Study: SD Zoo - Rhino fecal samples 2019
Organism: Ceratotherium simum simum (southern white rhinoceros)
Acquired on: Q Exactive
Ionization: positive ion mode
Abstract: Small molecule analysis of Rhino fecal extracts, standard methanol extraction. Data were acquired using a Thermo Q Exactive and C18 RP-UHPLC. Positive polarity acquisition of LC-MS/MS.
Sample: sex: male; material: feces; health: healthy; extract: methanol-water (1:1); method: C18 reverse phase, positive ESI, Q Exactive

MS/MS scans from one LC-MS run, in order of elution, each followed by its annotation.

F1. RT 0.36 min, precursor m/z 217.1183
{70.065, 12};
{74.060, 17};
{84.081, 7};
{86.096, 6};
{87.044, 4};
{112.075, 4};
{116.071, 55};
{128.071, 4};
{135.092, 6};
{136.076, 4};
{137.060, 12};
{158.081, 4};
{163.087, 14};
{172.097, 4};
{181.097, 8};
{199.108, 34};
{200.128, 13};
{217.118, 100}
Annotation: C9H17N2O4+; most likely C9H16N2O4 as [M+H]+. No structure assigned.
Annotated peaks: 70.065 = C4H8N+ (C5H9NO4 lost) | 74.060 = C3H8NO+ (C6H9NO3 lost) | 84.081 = C5H10N+ (C4H7NO4 lost) | 86.096 = C5H12N+ (C4H5NO4 lost) | 87.044 = C4H7O2+ (C5H10N2O2 lost) | 112.075 = C6H10NO+ (C3H7NO3 lost) | 116.071 = C5H10NO2+ (C4H7NO2 lost) | 128.071 = C6H10NO2+ (C3H7NO2 lost) | 135.092 = C8H11N2+ (CH6O4 lost) | 136.076 = C8H10NO+ (CH7NO3 lost) | 137.060 = C8H9O2+ (CH8N2O2 lost) | 158.081 = C7H12NO3+ (C2H5NO lost) | 163.087 = C9H11N2O+ (3 H2O lost) | 172.097 = C8H14NO3+ (CH3NO lost) | 181.097 = C9H13N2O2+ (2 H2O lost) | 199.108 = C9H15N2O3+ (H2O lost) | 217.118 = C9H17N2O4+ (precursor)

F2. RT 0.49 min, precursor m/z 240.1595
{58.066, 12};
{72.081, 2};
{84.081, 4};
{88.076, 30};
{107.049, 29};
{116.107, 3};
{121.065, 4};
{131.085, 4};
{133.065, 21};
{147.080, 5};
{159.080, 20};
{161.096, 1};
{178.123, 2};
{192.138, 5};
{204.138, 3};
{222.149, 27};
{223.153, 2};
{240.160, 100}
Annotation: C13H22NO3+; most likely C13H21NO3 as [M+H]+. No structure assigned.
Annotated peaks: 58.066 = C3H8N+ (C10H14O3 lost) | 72.081 = C4H10N+ (C9H12O3 lost) | 84.081 = C5H10N+ (C8H12O3 lost) | 88.076 = C4H10NO+ (C9H12O2 lost) | 107.049 = C7H7O+ (C6H15NO2 lost) | 116.107 = C6H14NO+ (C7H8O2 lost) | 121.065 = C8H9O+ (C5H13NO2 lost) | 131.085 = C10H11+ (C3H11NO3 lost) | 147.080 = C10H11O+ (C3H11NO2 lost) | 159.080 = C11H11O+ (C2H11NO2 lost) | 178.123 = C11H16NO+ (C2H6O2 lost) | 192.138 = C12H18NO+ (CH4O2 lost) | 204.138 = C13H18NO+ (2 H2O lost) | 222.149 = C13H20NO2+ (H2O lost) | 240.160 = C13H22NO3+ (precursor)

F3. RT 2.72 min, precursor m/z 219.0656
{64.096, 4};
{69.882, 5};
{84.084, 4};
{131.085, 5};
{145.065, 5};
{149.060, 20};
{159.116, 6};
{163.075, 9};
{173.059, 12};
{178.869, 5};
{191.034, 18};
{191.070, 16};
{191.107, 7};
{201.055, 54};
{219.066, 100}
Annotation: C12H11O4+; most likely C12H10O4 as [M+H]+. No structure assigned.
Annotated peaks: 131.085 = C10H11+ (C2O4 lost) | 145.065 = C10H9O+ (C2H2O3 lost) | 149.060 = C9H9O2+ (C3H2O2 lost) | 163.075 = C10H11O2+ (C2O2 lost) | 191.034 = C10H7O4+ (C2H4 lost) | 191.070 = C11H11O3+ (CO lost) | 201.055 = C12H9O3+ (H2O lost) | 219.066 = C12H11O4+ (precursor)

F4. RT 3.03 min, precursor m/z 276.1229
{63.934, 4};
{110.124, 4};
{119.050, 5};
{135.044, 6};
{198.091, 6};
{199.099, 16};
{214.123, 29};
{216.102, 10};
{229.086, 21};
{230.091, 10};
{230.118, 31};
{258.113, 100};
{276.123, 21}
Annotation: The ion is C15H18NO4+.
Annotated peaks: 119.050 = C8H7O+ (C7H11NO3 lost) | 135.044 = C8H7O2+ (C7H11NO2 lost) | 198.091 = C13H12NO+ (C2H6O3 lost) | 199.099 = C13H13NO+• | 214.123 = C14H16NO+ (CH2O3 lost) | 216.102 = C13H14NO2+ (C2H4O2 lost) | 229.086 = C14H13O3+ (CH5NO lost) | 230.118 = C14H16NO2+ (CH2O2 lost) | 258.113 = C15H16NO3+ (H2O lost) | 276.123 = C15H18NO4+ (precursor)

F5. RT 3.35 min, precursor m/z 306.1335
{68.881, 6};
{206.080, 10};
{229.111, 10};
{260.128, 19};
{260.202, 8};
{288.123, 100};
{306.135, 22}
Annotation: C16H20NO5+; most likely C16H19NO5 as [M+H]+. No structure assigned.
Annotated peaks: 229.111 = C14H15NO2+• | 260.128 = C15H18NO3+ (CH2O2 lost) | 288.123 = C16H18NO4+ (H2O lost) | 306.135 = C16H20NO5+ (precursor)

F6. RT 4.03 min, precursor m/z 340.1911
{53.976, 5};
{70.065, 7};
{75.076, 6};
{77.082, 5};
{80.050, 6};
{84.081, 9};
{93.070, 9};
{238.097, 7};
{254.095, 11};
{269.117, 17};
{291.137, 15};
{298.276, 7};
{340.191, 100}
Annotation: Precursor ion composition C21H26NO3+; no structure assigned.
Annotated peaks: 70.065 = C4H8N+ | 80.050 = C5H6N+ | 84.081 = C5H10N+ | 93.070 = C7H9+ | 254.095 = C16H14O3+• | 269.117 = C17H17O3+ (C4H9N lost) | 291.137 = C20H19O2+ (CH7NO lost) | 340.191 = C21H26NO3+ (precursor)

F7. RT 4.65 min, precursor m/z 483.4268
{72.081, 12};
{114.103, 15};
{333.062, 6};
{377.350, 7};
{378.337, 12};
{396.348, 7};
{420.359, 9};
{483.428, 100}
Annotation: C27H55N4O3+; most likely C27H54N4O3 as [M+H]+. No structure assigned.
Annotated peaks: 72.081 = C4H10N+ | 114.103 = C5H12N3+ | 378.337 = C24H44NO2+ (C3H11N3O lost) | 396.348 = C24H46NO3+ (C3H9N3 lost) | 420.359 = C25H46N3O2+ (C2H9NO lost) | 483.428 = C27H55N4O3+ (precursor)
Candidates for C27H54N4O3 [M+H]+, with the chance of each: N=C(N)NCCCCNC(=O)CCCCCCCCCCCCCCCCCCCCC(=O)O (in silico) 0.13 | CN(C)C(=N)NCCCCNC(=O)CCCCCCCCCCCCCCCCCCC(=O)O (in silico) 0.08 | none of these 0.79

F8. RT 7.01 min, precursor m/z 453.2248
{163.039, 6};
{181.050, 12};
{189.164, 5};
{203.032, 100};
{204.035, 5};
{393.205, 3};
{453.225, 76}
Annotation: C25H34NaO6+; most likely C25H34O6 as [M+Na]+. No structure assigned.
Annotated peaks: 163.039 = C9H7O3+ | 181.050 = C9H9O4+ | 189.164 = C14H21+ | 203.032 = C9H8NaO4+ | 453.225 = C25H34NaO6+ (precursor)
Candidates for C25H34O6 [M+Na]+, with the chance of each: Myrothecisin C, CC(=O)OC1CC=C2C(CCC(C)C2(C)Cc2c(O)cc(CO)c(C=O)c2O)C1(C)C 0.16 | Stachybotrysin B, CC(=O)OC1CCC2(C)C(CCC(C)C23Cc2c(O)cc(CO)c(C=O)c2O3)C1(C)C 0.09 | Hongoquercin B, CC(=O)OC1CCC2(C)C3Cc4c(cc(C)c(C(=O)O)c4O)OC3(C)CCC2C1(C)C 0.05 | none of these 0.70
